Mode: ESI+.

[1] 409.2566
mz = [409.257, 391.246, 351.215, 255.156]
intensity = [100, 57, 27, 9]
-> The ion is C21H38NaO6+. Retention 5.0 min.
Peak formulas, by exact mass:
  255.156 C12H24NaO4+
  351.215 C18H32NaO5+ (loss of C3H6O)
  391.246 C21H36NaO5+ (loss of H2O)
  409.257 precursor

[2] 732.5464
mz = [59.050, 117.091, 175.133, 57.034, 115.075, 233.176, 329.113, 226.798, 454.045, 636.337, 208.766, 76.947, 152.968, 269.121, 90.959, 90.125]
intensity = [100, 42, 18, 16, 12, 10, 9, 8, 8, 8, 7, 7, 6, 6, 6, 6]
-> Best structure, with high confidence: PPG (12), CC(O)COC(C)COC(C)COC(C)COC(C)COC(C)COC(C)COC(C)COC(C)COC(C)COC(C)COC(C)CO (C36H74O13, [M+NH4]+). Class: Organooxygen compounds. Retention 5.9 min.
Peak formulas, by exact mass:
  57.034 C3H5O+
  59.050 C3H7O+
  115.075 C6H11O2+
  117.091 C6H13O2+
  175.133 C9H19O3+
  233.176 C12H25O4+
Structure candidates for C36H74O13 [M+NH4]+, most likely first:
  PPG (12), CC(O)COC(C)COC(C)COC(C)COC(C)COC(C)COC(C)COC(C)COC(C)COC(C)COC(C)COC(C)CO 92%
  other 8%

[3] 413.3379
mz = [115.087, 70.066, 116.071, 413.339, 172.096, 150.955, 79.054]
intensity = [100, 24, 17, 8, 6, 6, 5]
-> C23H45N2O4+; most likely C23H44N2O4 as [M+H]+. No structure assigned. Class: Carboxylic acids and derivatives. Retention 5.7 min.
Peak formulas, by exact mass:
  70.066 C4H8N+
  79.054 C6H7+
  115.087 C5H11N2O+
  116.071 C5H10NO2+
  172.096 C8H14NO3+
  413.339 precursor

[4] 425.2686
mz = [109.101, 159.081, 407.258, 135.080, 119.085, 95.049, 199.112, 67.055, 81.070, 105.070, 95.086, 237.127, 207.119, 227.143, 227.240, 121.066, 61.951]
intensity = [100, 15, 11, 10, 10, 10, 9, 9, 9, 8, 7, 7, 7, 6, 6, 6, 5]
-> The ion is C27H37O4+. Class: Prenol lipids. Retention 6.2 min.
Peak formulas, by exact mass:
  67.055 C5H7+
  81.070 C6H9+
  95.049 C6H7O+
  95.086 C7H11+
  105.070 C8H9+
  109.101 C8H13+
  119.085 C9H11+
  135.080 C9H11O+
  159.081 C11H11O+
  199.112 C14H15O+
  227.143 C16H19O+
  237.127 C17H17O+
  407.258 C27H35O3+ (loss of H2O)

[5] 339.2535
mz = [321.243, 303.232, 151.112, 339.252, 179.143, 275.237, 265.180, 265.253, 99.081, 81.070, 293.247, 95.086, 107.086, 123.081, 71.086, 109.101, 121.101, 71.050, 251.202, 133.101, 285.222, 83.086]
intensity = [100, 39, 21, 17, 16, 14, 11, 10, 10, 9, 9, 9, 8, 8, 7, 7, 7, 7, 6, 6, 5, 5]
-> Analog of FA 18:2;O; mass difference +42.0106, +C2H2O. Ion C20H35O4+, neutral C20H34O4. The link is tentative. Retention 5.7 min.
Peak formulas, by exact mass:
  81.070 C6H9+
  83.086 C6H11+
  95.086 C7H11+
  99.081 C6H11O+
  107.086 C8H11+
  109.101 C8H13+
  121.101 C9H13+
  123.081 C8H11O+
  133.101 C10H13+
  151.112 C10H15O+
  179.143 C12H19O+
  265.180 C16H25O3+ (loss of C4H10O)
  275.237 C19H31O+ (loss of CH2O2 + H2O)
  285.222 C20H29O+ (loss of 3 H2O)
  293.247 C19H33O2+ (loss of CH2O2)
  303.232 C20H31O2+ (loss of 2 H2O)
  321.243 C20H33O3+ (loss of H2O)
  339.252 precursor

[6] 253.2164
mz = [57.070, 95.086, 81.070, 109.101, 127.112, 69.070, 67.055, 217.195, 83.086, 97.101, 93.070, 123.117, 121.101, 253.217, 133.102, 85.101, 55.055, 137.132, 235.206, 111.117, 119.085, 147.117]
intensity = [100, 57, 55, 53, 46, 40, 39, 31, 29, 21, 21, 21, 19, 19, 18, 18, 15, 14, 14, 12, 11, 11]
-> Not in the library, but it fragments like FA 18:1 offset by -30.0470 = -C2H6. Likely C16H28O2, observed as [M+H]+. The scaffold is a hypothesis. Retention 6.5 min.
Peak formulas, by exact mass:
  55.055 C4H7+
  57.070 C4H9+
  67.055 C5H7+
  69.070 C5H9+
  81.070 C6H9+
  83.086 C6H11+
  85.101 C6H13+
  93.070 C7H9+
  95.086 C7H11+
  97.101 C7H13+
  109.101 C8H13+
  111.117 C8H15+
  119.085 C9H11+
  121.101 C9H13+
  123.117 C9H15+
  127.112 C8H15O+
  133.102 C10H13+
  137.132 C10H17+
  217.195 C16H25+ (loss of 2 H2O)
  235.206 C16H27O+ (loss of H2O)
  253.217 precursor

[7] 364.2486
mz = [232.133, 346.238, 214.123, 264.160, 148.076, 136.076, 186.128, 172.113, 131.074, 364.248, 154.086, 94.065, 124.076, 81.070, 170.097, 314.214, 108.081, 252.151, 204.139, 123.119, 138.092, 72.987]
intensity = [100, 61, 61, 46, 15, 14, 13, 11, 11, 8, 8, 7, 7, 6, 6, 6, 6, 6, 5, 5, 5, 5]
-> The ion is C21H34NO4+. Retention 4.4 min.
Peak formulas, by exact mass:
  81.070 C6H9+
  94.065 C6H8N+
  108.081 C7H10N+
  124.076 C7H10NO+
  131.074 C9H9N+•
  136.076 C8H10NO+
  138.092 C8H12NO+
  148.076 C9H10NO+
  154.086 C8H12NO2+
  170.097 C12H12N+
  172.113 C12H14N+
  186.128 C13H16N+
  204.139 C13H18NO+
  232.133 C14H18NO2+
  264.160 C15H22NO3+
  346.238 C21H32NO3+ (loss of H2O)
  364.248 precursor

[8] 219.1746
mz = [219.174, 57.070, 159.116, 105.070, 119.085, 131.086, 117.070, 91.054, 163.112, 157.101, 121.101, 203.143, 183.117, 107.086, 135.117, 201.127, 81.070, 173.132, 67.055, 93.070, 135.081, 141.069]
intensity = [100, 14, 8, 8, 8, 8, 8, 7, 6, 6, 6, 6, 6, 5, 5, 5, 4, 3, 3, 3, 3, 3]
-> The ion is C15H23O+. Retention 6.6 min.
Peak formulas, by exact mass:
  57.070 C4H9+
  67.055 C5H7+
  81.070 C6H9+
  91.054 C7H7+
  93.070 C7H9+
  105.070 C8H9+
  107.086 C8H11+
  117.070 C9H9+
  119.085 C9H11+
  121.101 C9H13+ (loss of C6H10O)
  131.086 C10H11+ (loss of C5H12O)
  135.081 C9H11O+ (loss of C6H12)
  135.117 C10H15+ (loss of C5H8O)
  157.101 C12H13+ (loss of C3H10O)
  159.116 C12H15+ (loss of C3H8O)
  163.112 C11H15O+ (loss of C4H8)
  173.132 C13H17+ (loss of C2H6O)
  203.143 C14H19O+ (loss of CH4)
  219.174 precursor
Structure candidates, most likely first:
  3,5-Di-tert-butyl-4-hydroxybenzyl alcohol, CC(C)(C)c1cc(CO)cc(C(C)(C)C)c1O as [M+H-H2O]+ 20%
  3,5-Di-tert-butylbenzaldehyde, CC(C)(C)c1cc(C=O)cc(C(C)(C)C)c1 as [M+H]+ 3%
  other 77%

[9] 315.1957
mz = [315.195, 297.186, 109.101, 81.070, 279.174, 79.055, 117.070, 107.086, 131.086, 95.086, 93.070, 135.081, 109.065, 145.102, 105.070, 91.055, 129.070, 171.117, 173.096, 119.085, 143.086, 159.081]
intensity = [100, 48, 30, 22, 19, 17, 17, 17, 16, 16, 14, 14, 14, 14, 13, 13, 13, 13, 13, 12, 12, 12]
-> Level 3: related to the [M+H]+ ion of 7-Keto-dehydroepiandrosterone, CC12CCC3C(C(=O)C=C4CC(O)CCC43C)C1CCC2=O, with +C (+12.0000 Da). Formula C20H26O3, [M+H]+. Treat the relationship as a lead only. Retention 4.6 min.
Peak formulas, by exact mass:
  79.055 C6H7+
  81.070 C6H9+
  91.055 C7H7+
  93.070 C7H9+
  95.086 C7H11+
  105.070 C8H9+
  107.086 C8H11+
  109.065 C7H9O+
  109.101 C8H13+
  117.070 C9H9+
  119.085 C9H11+
  129.070 C10H9+
  131.086 C10H11+
  135.081 C9H11O+
  143.086 C11H11+
  145.102 C11H13+
  171.117 C13H15+
  279.174 C20H23O+ (loss of 2 H2O)
  297.186 C20H25O2+ (loss of H2O)
  315.195 precursor

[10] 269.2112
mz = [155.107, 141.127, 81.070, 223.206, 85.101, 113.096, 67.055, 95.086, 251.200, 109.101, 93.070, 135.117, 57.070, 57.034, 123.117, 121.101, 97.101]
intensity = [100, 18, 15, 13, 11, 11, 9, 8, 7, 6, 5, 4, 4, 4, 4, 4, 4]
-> The ion is C16H29O3+. Retention 6.1 min.
Peak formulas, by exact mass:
  57.034 C3H5O+
  57.070 C4H9+
  67.055 C5H7+
  81.070 C6H9+
  85.101 C6H13+
  93.070 C7H9+
  95.086 C7H11+
  97.101 C7H13+
  109.101 C8H13+
  113.096 C7H13O+
  121.101 C9H13+
  123.117 C9H15+
  135.117 C10H15+
  141.127 C9H17O+
  155.107 C9H15O2+
  223.206 C15H27O+ (loss of CH2O2)
  251.200 C16H27O2+ (loss of H2O)

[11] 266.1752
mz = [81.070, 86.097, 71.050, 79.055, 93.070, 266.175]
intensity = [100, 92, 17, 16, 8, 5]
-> The ion is C15H24NO3+. Class: Carboxylic acids and derivatives. Retention 7.1 min.
Peak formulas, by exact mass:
  71.050 C4H7O+
  79.055 C6H7+
  81.070 C6H9+
  86.097 C5H12N+
  93.070 C7H9+
  266.175 precursor

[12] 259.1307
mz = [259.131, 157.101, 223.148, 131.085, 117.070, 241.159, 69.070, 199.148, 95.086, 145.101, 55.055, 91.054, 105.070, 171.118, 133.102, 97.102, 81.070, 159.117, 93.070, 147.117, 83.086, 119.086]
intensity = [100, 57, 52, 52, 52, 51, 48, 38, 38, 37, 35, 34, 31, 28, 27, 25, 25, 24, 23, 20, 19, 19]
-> The ion is C14H20NaO3+. Another ion of the same compound would help confirm this. Retention 4.8 min.
Peak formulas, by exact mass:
  55.055 C4H7+
  69.070 C5H9+
  81.070 C6H9+
  83.086 C6H11+
  91.054 C7H7+
  93.070 C7H9+
  95.086 C7H11+
  97.102 C7H13+
  105.070 C8H9+
  117.070 C9H9+
  119.086 C9H11+
  131.085 C10H11+
  133.102 C10H13+
  145.101 C11H13+
  147.117 C11H15+
  157.101 C12H13+
  159.117 C12H15+
  171.118 C13H15+ (loss of CH5NaO3)
  259.131 precursor

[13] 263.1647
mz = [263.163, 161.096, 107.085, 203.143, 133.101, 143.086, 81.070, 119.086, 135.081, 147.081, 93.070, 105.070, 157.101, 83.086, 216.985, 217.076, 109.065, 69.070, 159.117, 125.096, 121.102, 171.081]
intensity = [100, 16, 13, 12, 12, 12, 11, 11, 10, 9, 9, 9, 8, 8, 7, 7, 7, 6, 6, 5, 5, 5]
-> No annotation. Retention 4.7 min.

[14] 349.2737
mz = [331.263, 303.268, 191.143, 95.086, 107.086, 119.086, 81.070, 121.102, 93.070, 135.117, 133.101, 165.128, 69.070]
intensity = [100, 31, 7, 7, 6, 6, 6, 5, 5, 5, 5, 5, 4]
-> Level 3: related to the [M+H-H2O]+ ion of Prostaglandin A1, CCCCCC(O)C=CC1C=CC(=O)C1CCCCCCC(=O)O, with +C2H6 (+30.0470 Da). Ion formula C22H37O3+. Treat the relationship as a lead only. Retention 6.0 min.
Peak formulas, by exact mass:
  69.070 C5H9+
  81.070 C6H9+
  93.070 C7H9+
  95.086 C7H11+
  107.086 C8H11+
  119.086 C9H11+
  121.102 C9H13+
  133.101 C10H13+
  135.117 C10H15+
  165.128 C11H17O+
  191.143 C13H19O+
  303.268 C21H35O+ (loss of CH2O2)
  331.263 C22H35O2+ (loss of H2O)

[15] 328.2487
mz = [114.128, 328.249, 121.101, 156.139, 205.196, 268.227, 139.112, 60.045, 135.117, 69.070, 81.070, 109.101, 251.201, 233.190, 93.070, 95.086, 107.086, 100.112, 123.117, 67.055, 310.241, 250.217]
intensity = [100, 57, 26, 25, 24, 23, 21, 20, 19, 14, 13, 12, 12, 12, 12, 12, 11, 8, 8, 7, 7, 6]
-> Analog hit: 8-hydroxy-8-(3-octyloxiran-2-yl)octanoic acid | CCCCCCCCC1OC1C(O)CCCCCCC(=O)O | [M+CH3CN+H]+ | delta -28.0313 | -C2H4. Formula C16H30O4, [M+CH3CN+H]+. Likely change: C2H4 fewer (chain two carbons shorter). The formula is firmer than the structure. Retention 5.3 min.
Peak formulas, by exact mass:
  60.045 C2H6NO+
  67.055 C5H7+
  69.070 C5H9+
  81.070 C6H9+
  93.070 C7H9+
  95.086 C7H11+
  107.086 C8H11+
  109.101 C8H13+
  114.128 C7H16N+
  121.101 C9H13+
  123.117 C9H15+
  135.117 C10H15+
  139.112 C9H15O+
  156.139 C9H18NO+
  205.196 C15H25+
  233.190 C16H25O+ (loss of C2H9NO3)
  250.217 C16H28NO+ (loss of C2H6O3)
  251.201 C16H27O2+ (loss of C2H7NO2)
  268.227 C16H30NO2+ (loss of C2H4O2)
  328.249 precursor

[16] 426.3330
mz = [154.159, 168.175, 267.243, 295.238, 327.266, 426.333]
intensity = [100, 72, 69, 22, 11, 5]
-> The ion is C23H44N3O4+. Retention 5.4 min.
Peak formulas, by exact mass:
  154.159 C10H20N+
  168.175 C11H22N+
  267.243 C16H31N2O+
  295.238 C17H31N2O2+
  426.333 precursor

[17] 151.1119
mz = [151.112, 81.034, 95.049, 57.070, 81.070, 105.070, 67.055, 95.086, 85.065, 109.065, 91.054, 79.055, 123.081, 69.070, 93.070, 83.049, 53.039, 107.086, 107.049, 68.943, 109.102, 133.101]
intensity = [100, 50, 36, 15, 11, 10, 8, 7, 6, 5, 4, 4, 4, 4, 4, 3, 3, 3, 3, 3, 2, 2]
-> The ion is C10H15O+. Retention 5.4 min.
Peak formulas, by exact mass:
  53.039 C4H5+ (loss of C6H10O)
  57.070 C4H9+ (loss of C6H6O)
  67.055 C5H7+ (loss of C5H8O)
  69.070 C5H9+ (loss of C5H6O)
  79.055 C6H7+ (loss of C4H8O)
  81.034 C5H5O+ (loss of C5H10)
  81.070 C6H9+ (loss of C4H6O)
  83.049 C5H7O+ (loss of C5H8)
  85.065 C5H9O+ (loss of C5H6)
  91.054 C7H7+ (loss of C3H8O)
  93.070 C7H9+ (loss of C3H6O)
  95.049 C6H7O+ (loss of C4H8)
  95.086 C7H11+ (loss of C3H4O)
  105.070 C8H9+ (loss of C2H6O)
  107.049 C7H7O+ (loss of C3H8)
  107.086 C8H11+ (loss of C2H4O)
  109.065 C7H9O+ (loss of C3H6)
  109.102 C8H13+ (loss of C2H2O)
  123.081 C8H11O+ (loss of C2H4)
  133.101 C10H13+ (loss of H2O)
  151.112 precursor

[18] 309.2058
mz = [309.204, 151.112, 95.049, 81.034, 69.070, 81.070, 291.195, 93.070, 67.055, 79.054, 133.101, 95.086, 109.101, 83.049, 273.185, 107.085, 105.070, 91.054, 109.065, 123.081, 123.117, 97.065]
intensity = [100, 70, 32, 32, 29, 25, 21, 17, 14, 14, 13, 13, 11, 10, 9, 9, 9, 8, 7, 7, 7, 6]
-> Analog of FA 18:3;O; mass difference +13.9793, +O -H2. Likely C18H28O4, observed as [M+H]+. The scaffold is a hypothesis. Retention 4.9 min.
Peak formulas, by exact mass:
  67.055 C5H7+
  69.070 C5H9+
  79.054 C6H7+
  81.034 C5H5O+
  81.070 C6H9+
  83.049 C5H7O+
  91.054 C7H7+
  93.070 C7H9+
  95.049 C6H7O+
  95.086 C7H11+
  97.065 C6H9O+
  105.070 C8H9+
  107.085 C8H11+
  109.065 C7H9O+
  109.101 C8H13+
  123.081 C8H11O+
  123.117 C9H15+
  133.101 C10H13+
  151.112 C10H15O+
  273.185 C18H25O2+ (loss of 2 H2O)
  291.195 C18H27O3+ (loss of H2O)
  309.204 precursor

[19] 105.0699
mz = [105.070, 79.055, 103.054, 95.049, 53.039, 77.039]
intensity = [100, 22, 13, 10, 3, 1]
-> The ion is C8H9+. Possibly formed in the source. Retention 5.1 min.
Peak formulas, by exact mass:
  53.039 C4H5+ (loss of C4H4)
  77.039 C6H5+ (loss of C2H4)
  79.055 C6H7+ (loss of C2H2)
  105.070 precursor

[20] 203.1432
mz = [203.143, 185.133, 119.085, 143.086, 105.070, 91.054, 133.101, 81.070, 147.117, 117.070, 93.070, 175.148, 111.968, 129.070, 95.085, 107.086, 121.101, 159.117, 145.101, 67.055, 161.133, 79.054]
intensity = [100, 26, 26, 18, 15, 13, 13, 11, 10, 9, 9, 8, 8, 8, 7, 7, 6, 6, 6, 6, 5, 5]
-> The ion is C14H19O+. Retention 6.6 min.
Peak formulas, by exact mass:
  67.055 C5H7+
  79.054 C6H7+
  81.070 C6H9+
  91.054 C7H7+
  93.070 C7H9+
  95.085 C7H11+
  105.070 C8H9+ (loss of C6H10O)
  107.086 C8H11+ (loss of C6H8O)
  117.070 C9H9+ (loss of C5H10O)
  119.085 C9H11+ (loss of C5H8O)
  121.101 C9H13+ (loss of C5H6O)
  129.070 C10H9+ (loss of C4H10O)
  133.101 C10H13+ (loss of C4H6O)
  143.086 C11H11+ (loss of C3H8O)
  145.101 C11H13+ (loss of C3H6O)
  147.117 C11H15+ (loss of C3H4O)
  159.117 C12H15+ (loss of C2H4O)
  161.133 C12H17+ (loss of C2H2O)
  175.148 C13H19+ (loss of CO)
  185.133 C14H17+ (loss of H2O)
  203.143 precursor

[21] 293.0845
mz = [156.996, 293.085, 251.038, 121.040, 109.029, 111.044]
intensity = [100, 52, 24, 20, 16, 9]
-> The ion is C15H17O4S+. Class: Benzene and substituted derivatives. Retention 5.0 min.
Peak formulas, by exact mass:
  109.029 C6H5O2+
  111.044 C6H7O2+
  156.996 C6H5O3S+
  251.038 C12H11O4S+ (loss of C3H6)
  293.085 precursor

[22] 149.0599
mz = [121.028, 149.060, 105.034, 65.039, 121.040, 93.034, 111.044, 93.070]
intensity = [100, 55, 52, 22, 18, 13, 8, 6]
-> The ion is C9H9O2+. Retention 6.8 min.
Peak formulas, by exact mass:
  65.039 C5H5+ (loss of C4H4O2)
  93.034 C6H5O+ (loss of C3H4O)
  93.070 C7H9+ (loss of C2O2)
  105.034 C7H5O+ (loss of C2H4O)
  111.044 C6H7O2+ (loss of C3H2)
  121.028 C7H5O2+ (loss of C2H4)
  149.060 precursor

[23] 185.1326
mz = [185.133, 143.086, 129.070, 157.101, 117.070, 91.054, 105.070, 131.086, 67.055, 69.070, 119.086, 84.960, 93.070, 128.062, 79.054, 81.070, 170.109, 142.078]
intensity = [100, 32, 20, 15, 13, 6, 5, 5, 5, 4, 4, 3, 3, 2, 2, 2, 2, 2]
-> The ion is C14H17+. Retention 6.6 min.
Peak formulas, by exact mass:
  67.055 C5H7+
  69.070 C5H9+
  79.054 C6H7+
  81.070 C6H9+
  91.054 C7H7+ (loss of C7H10)
  93.070 C7H9+ (loss of C7H8)
  105.070 C8H9+ (loss of C6H8)
  117.070 C9H9+ (loss of C5H8)
  119.086 C9H11+ (loss of C5H6)
  129.070 C10H9+ (loss of C4H8)
  131.086 C10H11+ (loss of C4H6)
  143.086 C11H11+ (loss of C3H6)
  157.101 C12H13+ (loss of C2H4)
  185.133 precursor

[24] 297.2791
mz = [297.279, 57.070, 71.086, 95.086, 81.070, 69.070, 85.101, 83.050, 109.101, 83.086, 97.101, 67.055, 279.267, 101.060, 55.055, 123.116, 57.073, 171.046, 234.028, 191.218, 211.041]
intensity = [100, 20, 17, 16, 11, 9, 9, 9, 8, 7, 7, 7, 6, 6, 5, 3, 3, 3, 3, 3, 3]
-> The ion is C19H37O2+. Retention 7.3 min.
Peak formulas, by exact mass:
  55.055 C4H7+
  57.070 C4H9+
  67.055 C5H7+
  69.070 C5H9+
  71.086 C5H11+
  81.070 C6H9+
  83.050 C5H7O+
  83.086 C6H11+
  85.101 C6H13+
  95.086 C7H11+
  97.101 C7H13+
  101.060 C5H9O2+
  109.101 C8H13+
  123.116 C9H15+
  297.279 precursor

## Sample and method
Source given for the study: environmental samples
Acquired on: Q Exactive
Preparation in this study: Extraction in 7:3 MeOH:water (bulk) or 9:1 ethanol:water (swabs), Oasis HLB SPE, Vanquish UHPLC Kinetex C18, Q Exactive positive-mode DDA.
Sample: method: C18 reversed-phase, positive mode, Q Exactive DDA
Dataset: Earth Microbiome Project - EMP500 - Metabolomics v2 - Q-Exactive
